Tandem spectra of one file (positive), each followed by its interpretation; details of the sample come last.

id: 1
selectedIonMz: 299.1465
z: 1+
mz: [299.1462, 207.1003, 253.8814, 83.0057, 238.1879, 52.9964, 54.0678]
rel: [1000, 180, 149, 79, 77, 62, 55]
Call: No annotation. It comes off at 2.1 min.

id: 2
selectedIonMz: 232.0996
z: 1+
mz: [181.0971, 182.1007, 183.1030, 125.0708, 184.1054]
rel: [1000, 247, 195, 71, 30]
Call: Unassigned. It comes off at 2.1 min.

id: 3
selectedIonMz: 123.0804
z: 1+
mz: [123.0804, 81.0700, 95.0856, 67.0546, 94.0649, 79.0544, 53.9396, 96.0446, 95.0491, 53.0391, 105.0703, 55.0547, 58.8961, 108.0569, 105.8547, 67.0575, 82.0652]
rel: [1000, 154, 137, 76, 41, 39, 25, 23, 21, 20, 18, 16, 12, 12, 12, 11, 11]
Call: C8H11O+; most likely C8H10O as [M+H]+. No structure assigned. Likely class: Phenols. (p = 0.92). It comes off at 2.1 min.
Possible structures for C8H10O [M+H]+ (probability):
- 3,4-Xylenol, Cc1ccc(O)cc1C (6%)
- 2-Methylbenzyl alcohol, Cc1ccccc1CO (4%)
- 2,4-dimethylphenol, Cc1ccc(O)c(C)c1 (4%)
- 4-Ethylphenol, CCc1ccc(O)cc1 (4%)
- 2,6-Xylenol, Cc1cccc(C)c1O (4%)
- not listed (78%)
Assigned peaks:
- m/z 123.0804 precursor
- m/z 105.0703 C8H9+
- m/z 95.0856 C7H11+
- m/z 95.0491 C6H7O+
- m/z 81.0700 C6H9+
- m/z 79.0544 C6H7+
- m/z 67.0546 C5H7+
- m/z 55.0547 C4H7+
- m/z 53.0391 C4H5+

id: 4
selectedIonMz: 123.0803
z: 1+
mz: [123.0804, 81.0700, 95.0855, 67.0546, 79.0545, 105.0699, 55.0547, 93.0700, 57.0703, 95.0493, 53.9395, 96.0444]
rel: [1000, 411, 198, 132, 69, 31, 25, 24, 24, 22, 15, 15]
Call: Composition C8H11O+; not identified further. Likely class: Phenols. (p = 1.00). It comes off at 2.7 min.
Assigned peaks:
- m/z 123.0804 precursor
- m/z 105.0699 C8H9+
- m/z 95.0855 C7H11+
- m/z 95.0493 C6H7O+
- m/z 93.0700 C7H9+
- m/z 81.0700 C6H9+
- m/z 79.0545 C6H7+
- m/z 67.0546 C5H7+
- m/z 57.0703 C4H9+
- m/z 55.0547 C4H7+

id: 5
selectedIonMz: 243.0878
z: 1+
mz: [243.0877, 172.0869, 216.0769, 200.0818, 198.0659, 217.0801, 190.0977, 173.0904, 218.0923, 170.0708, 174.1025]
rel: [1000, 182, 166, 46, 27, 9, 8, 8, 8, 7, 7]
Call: Level 2: lumichrome | C12H10N4O2 | [M+H]+ | O=c1[nH]c(=O)c2nc3cc(C)c(C)cc3nc2[nH]1. Class: Organoheterocyclic compounds / Pteridines and derivatives. It comes off at 3.2 min.
Assigned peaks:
- m/z 243.0877 precursor
- m/z 216.0769 C11H10N3O2+
- m/z 200.0818 C11H10N3O+
- m/z 198.0659 C11H8N3O+
- m/z 172.0869 C10H10N3+
- m/z 170.0708 C10H8N3+

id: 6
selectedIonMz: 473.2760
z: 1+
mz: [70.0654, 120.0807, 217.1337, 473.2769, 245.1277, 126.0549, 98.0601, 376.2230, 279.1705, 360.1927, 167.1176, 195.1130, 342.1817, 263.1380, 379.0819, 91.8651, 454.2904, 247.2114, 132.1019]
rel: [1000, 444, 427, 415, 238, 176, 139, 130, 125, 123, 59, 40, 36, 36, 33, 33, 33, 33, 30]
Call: C25H37N4O5+; most likely C25H36N4O5 as [M+H]+. No structure assigned. Likely class: Polypeptides. (p = 1.00). It comes off at 3.3 min.
Possible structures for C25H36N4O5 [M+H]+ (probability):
- CC(C)CC(NC(=O)C(Cc1ccccc1)NC(=O)C1CCCN1C(=O)C1CCCN1)C(=O)O (in silico) (16%)
- CCC(C)C(NC(=O)C(Cc1ccccc1)NC(=O)C1CCCN1C(=O)C1CCCN1)C(=O)O (in silico) (7%)
- not listed (77%)
Assigned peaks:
- m/z 473.2769 precursor
- m/z 376.2230 C20H30N3O4+
- m/z 360.1927 C19H26N3O4+
- m/z 279.1705 C15H23N2O3+
- m/z 245.1277 C14H17N2O2+
- m/z 217.1337 C13H17N2O+
- m/z 195.1130 C10H15N2O2+
- m/z 167.1176 C9H15N2O+
- m/z 126.0549 C6H8NO2+
- m/z 120.0807 C8H10N+
- m/z 98.0601 C5H8NO+
- m/z 70.0654 C4H8N+

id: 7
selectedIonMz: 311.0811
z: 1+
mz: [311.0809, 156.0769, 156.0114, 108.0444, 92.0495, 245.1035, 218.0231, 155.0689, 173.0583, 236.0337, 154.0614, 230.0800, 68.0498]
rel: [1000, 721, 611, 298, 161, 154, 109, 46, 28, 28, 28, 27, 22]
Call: [M+H]+ of Sulfadimethoxine (C12H14N4O4S); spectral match. COc1cc(NS(=O)(=O)c2ccc(N)cc2)nc(OC)n1 The spectrum does not separate it from Sulfadoxine (COc1ncnc(NS(=O)(=O)c2ccc(N)cc2)c1OC). It comes off at 3.6 min.
Assigned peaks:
- m/z 311.0809 precursor
- m/z 245.1035 C12H13N4O2+
- m/z 218.0231 C6H8N3O4S+
- m/z 156.0769 C6H10N3O2+
- m/z 156.0114 C6H6NO2S+
- m/z 154.0614 C6H8N3O2+
- m/z 108.0444 C6H6NO+
- m/z 92.0495 C6H6N+

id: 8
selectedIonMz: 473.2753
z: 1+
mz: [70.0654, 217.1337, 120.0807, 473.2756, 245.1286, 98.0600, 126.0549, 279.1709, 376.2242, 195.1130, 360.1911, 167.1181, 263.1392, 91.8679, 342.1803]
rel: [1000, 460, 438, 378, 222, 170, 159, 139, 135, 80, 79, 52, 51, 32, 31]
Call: C25H37N4O5+; most likely C25H36N4O5 as [M+H]+. No structure assigned. (p = 1.00). It comes off at 4.0 min.
Possible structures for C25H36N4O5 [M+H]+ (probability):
- CC(C)CC(NC(=O)C(Cc1ccccc1)NC(=O)C1CCCN1C(=O)C1CCCN1)C(=O)O (in silico) (16%)
- CCC(C)C(NC(=O)C(Cc1ccccc1)NC(=O)C1CCCN1C(=O)C1CCCN1)C(=O)O (in silico) (7%)
- not listed (77%)
Assigned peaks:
- m/z 473.2756 precursor
- m/z 360.1911 C19H26N3O4+
- m/z 279.1709 C15H23N2O3+
- m/z 263.1392 C14H19N2O3+
- m/z 245.1286 C14H17N2O2+
- m/z 217.1337 C13H17N2O+
- m/z 195.1130 C10H15N2O2+
- m/z 167.1181 C9H15N2O+
- m/z 126.0549 C6H8NO2+
- m/z 120.0807 C8H10N+
- m/z 98.0600 C5H8NO+
- m/z 70.0654 C4H8N+

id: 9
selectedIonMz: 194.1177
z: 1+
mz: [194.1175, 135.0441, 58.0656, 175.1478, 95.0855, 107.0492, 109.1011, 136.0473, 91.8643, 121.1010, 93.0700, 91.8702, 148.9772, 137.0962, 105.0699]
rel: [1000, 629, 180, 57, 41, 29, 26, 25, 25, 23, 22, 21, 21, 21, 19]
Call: Composition C11H16NO2+; not identified further. (p = 1.00). It comes off at 4.7 min.
Possible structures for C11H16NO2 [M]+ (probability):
- (4-carboxyphenyl)methyl-trimethylazanium, C[N+](C)(C)Cc1ccc(C(=O)O)cc1 (30%)
- not listed (70%)
Assigned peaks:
- m/z 194.1175 precursor
- m/z 135.0441 C8H7O2+
- m/z 109.1011 C8H13+
- m/z 107.0492 C7H7O+
- m/z 95.0855 C7H11+
- m/z 58.0656 C3H8N+

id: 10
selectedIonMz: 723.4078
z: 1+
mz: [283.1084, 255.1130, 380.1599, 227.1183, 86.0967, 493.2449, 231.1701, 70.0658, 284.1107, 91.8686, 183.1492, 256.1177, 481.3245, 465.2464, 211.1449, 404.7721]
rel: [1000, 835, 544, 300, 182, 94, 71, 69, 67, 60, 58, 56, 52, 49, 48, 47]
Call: No confident match or formula. It comes off at 4.7 min.

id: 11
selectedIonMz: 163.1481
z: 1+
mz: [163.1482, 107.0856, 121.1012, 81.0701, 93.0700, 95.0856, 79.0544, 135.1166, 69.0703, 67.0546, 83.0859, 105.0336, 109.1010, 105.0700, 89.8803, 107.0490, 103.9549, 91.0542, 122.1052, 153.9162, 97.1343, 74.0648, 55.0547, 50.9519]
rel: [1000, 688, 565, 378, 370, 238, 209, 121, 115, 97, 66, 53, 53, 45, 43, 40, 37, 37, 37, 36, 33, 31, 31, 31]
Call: Composition C12H19+; not identified further. (p = 0.99). It comes off at 5.0 min.
Assigned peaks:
- m/z 163.1482 precursor
- m/z 135.1166 C10H15+
- m/z 121.1012 C9H13+
- m/z 109.1010 C8H13+
- m/z 107.0856 C8H11+
- m/z 105.0700 C8H9+
- m/z 95.0856 C7H11+
- m/z 93.0700 C7H9+
- m/z 91.0542 C7H7+
- m/z 83.0859 C6H11+
- m/z 81.0701 C6H9+
- m/z 79.0544 C6H7+
- m/z 69.0703 C5H9+
- m/z 67.0546 C5H7+
- m/z 55.0547 C4H7+

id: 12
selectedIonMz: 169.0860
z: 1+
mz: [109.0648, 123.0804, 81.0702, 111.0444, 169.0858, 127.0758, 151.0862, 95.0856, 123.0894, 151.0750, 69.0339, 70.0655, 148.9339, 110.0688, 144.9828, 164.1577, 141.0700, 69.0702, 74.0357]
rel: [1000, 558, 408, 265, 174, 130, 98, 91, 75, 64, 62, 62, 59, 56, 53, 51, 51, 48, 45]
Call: C9H13O3+; most likely C9H12O3 as [M+H]+. No structure assigned. (p = 0.94). It comes off at 5.1 min.
Possible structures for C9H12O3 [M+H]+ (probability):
- 3-methyl-2-(3-oxobutyl)-2H-furan-5-one, CC(=O)CCC1OC(=O)C=C1C (40%)
- 3,5-dimethyl-5-(2-oxopropyl)furan-2-one, CC(=O)CC1(C)C=C(C)C(=O)O1 (10%)
- CC(=O)CCC1=C(C)COC1=O (in silico) (5%)
- not listed (45%)
Assigned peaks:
- m/z 169.0858 precursor
- m/z 151.0750 C9H11O2+
- m/z 127.0758 C7H11O2+
- m/z 123.0804 C8H11O+
- m/z 111.0444 C6H7O2+
- m/z 109.0648 C7H9O+
- m/z 95.0856 C7H11+
- m/z 81.0702 C6H9+
- m/z 69.0702 C5H9+
- m/z 69.0339 C4H5O+

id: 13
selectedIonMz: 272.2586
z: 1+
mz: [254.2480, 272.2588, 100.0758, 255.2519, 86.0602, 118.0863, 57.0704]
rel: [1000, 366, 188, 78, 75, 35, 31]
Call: C16H34NO2+; most likely C16H33NO2 as [M+H]+. No structure assigned. (p = 0.81). It comes off at 5.1 min.
Possible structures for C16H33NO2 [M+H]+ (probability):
- CCCCCCCCCCCCN1CCOC(O)C1 (in silico) (11%)
- not listed (89%)
Assigned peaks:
- m/z 272.2588 precursor
- m/z 254.2480 C16H32NO+
- m/z 100.0758 C5H10NO+
- m/z 86.0602 C4H8NO+

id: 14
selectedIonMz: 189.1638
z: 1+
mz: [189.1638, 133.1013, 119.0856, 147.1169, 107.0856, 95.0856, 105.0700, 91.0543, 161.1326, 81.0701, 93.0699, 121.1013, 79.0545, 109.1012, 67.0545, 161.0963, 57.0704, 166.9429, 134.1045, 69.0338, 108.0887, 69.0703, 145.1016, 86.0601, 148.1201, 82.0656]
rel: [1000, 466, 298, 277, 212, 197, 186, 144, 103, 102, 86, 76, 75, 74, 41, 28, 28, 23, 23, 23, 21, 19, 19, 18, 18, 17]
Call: Composition C14H21+; not identified further. (p = 1.00). It comes off at 5.3 min.
Assigned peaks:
- m/z 189.1638 precursor
- m/z 161.1326 C12H17+
- m/z 147.1169 C11H15+
- m/z 145.1016 C11H13+
- m/z 133.1013 C10H13+
- m/z 121.1013 C9H13+
- m/z 119.0856 C9H11+
- m/z 109.1012 C8H13+
- m/z 107.0856 C8H11+
- m/z 105.0700 C8H9+
- m/z 95.0856 C7H11+
- m/z 93.0699 C7H9+
- m/z 91.0543 C7H7+
- m/z 81.0701 C6H9+
- m/z 79.0545 C6H7+
- m/z 69.0703 C5H9+
- m/z 67.0545 C5H7+
- m/z 57.0704 C4H9+

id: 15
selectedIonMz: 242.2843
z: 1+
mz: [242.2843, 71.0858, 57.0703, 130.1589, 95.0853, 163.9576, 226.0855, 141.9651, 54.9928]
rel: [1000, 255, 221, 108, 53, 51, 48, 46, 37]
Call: Composition C16H36N+; not identified further. (p = 1.00). It comes off at 5.4 min.
Assigned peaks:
- m/z 242.2843 precursor
- m/z 130.1589 C8H20N+
- m/z 71.0858 C5H11+
- m/z 57.0703 C4H9+

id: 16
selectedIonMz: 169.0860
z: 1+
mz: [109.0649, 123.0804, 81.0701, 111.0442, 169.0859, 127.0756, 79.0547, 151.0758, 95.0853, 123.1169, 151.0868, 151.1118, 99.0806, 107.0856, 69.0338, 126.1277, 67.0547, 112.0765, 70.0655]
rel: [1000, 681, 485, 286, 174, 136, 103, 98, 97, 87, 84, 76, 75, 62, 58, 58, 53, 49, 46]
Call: C9H13O3+; most likely C9H12O3 as [M+H]+. No structure assigned. (p = 0.95). It comes off at 5.6 min.
Possible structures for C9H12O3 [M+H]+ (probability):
- 3-methyl-2-(3-oxobutyl)-2H-furan-5-one, CC(=O)CCC1OC(=O)C=C1C (40%)
- 3,5-dimethyl-5-(2-oxopropyl)furan-2-one, CC(=O)CC1(C)C=C(C)C(=O)O1 (10%)
- CC(=O)CCC1=C(C)COC1=O (in silico) (5%)
- not listed (45%)
Assigned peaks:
- m/z 169.0859 precursor
- m/z 151.0758 C9H11O2+
- m/z 127.0756 C7H11O2+
- m/z 123.0804 C8H11O+
- m/z 111.0442 C6H7O2+
- m/z 109.0649 C7H9O+
- m/z 107.0856 C8H11+
- m/z 99.0806 C6H11O+
- m/z 95.0853 C7H11+
- m/z 81.0701 C6H9+
- m/z 79.0547 C6H7+
- m/z 69.0338 C4H5O+
- m/z 67.0547 C5H7+

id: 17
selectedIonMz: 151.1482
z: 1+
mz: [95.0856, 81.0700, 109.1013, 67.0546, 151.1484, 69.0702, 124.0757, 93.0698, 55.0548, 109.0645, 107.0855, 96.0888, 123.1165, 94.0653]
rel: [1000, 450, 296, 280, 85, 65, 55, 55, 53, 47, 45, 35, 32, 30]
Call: Composition C11H19+; not identified further. (p = 1.00). It comes off at 5.9 min.
Assigned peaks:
- m/z 151.1484 precursor
- m/z 109.1013 C8H13+
- m/z 107.0855 C8H11+
- m/z 95.0856 C7H11+
- m/z 93.0698 C7H9+
- m/z 81.0700 C6H9+
- m/z 69.0702 C5H9+
- m/z 67.0546 C5H7+
- m/z 55.0548 C4H7+

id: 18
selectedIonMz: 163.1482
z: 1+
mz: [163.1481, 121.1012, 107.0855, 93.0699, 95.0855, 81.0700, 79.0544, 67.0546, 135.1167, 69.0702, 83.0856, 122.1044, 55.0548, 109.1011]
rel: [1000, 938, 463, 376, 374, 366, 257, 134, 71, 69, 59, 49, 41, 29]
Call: Composition C12H19+; not identified further. (p = 0.99). It comes off at 5.9 min.
Assigned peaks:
- m/z 163.1481 precursor
- m/z 135.1167 C10H15+
- m/z 121.1012 C9H13+
- m/z 107.0855 C8H11+
- m/z 95.0855 C7H11+
- m/z 93.0699 C7H9+
- m/z 83.0856 C6H11+
- m/z 81.0700 C6H9+
- m/z 79.0544 C6H7+
- m/z 69.0702 C5H9+
- m/z 67.0546 C5H7+
- m/z 55.0548 C4H7+

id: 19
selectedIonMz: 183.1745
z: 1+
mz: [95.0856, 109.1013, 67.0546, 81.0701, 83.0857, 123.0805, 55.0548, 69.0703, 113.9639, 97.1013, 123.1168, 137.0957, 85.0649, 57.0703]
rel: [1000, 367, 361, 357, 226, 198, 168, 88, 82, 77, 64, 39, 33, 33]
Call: C12H23O+; most likely C12H22O as [M+H]+. No structure assigned. (p = 0.94). It comes off at 6.2 min.
Assigned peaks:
- m/z 123.1168 C9H15+
- m/z 109.1013 C8H13+
- m/z 97.1013 C7H13+
- m/z 95.0856 C7H11+
- m/z 83.0857 C6H11+
- m/z 81.0701 C6H9+
- m/z 69.0703 C5H9+
- m/z 67.0546 C5H7+
- m/z 55.0548 C4H7+

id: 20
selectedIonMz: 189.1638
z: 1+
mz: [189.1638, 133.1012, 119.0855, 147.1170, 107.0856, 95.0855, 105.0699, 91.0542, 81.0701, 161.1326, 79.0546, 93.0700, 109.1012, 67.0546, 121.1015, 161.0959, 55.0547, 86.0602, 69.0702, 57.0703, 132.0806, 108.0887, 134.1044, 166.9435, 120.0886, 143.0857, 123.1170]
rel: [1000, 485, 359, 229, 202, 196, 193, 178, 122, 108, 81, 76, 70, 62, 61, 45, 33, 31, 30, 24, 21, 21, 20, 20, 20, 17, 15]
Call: Composition C14H21+; not identified further. (p = 1.00). It comes off at 6.3 min.
Assigned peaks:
- m/z 189.1638 precursor
- m/z 161.1326 C12H17+
- m/z 147.1170 C11H15+
- m/z 133.1012 C10H13+
- m/z 121.1015 C9H13+
- m/z 119.0855 C9H11+
- m/z 109.1012 C8H13+
- m/z 107.0856 C8H11+
- m/z 105.0699 C8H9+
- m/z 95.0855 C7H11+
- m/z 93.0700 C7H9+
- m/z 91.0542 C7H7+
- m/z 81.0701 C6H9+
- m/z 79.0546 C6H7+
- m/z 69.0702 C5H9+
- m/z 67.0546 C5H7+
- m/z 57.0703 C4H9+
- m/z 55.0547 C4H7+

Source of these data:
Species: Pseudomonas psychrophila
Instrument: Q Exactive
Preparation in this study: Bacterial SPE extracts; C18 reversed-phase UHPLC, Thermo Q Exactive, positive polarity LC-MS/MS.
Run details: dose: 3 mM; method: C18 RP, positive, Q Exactive; treatment: 3 mM iron added
Data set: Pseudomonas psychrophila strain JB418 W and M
Keywords: bacteria, cheese culture
MassIVE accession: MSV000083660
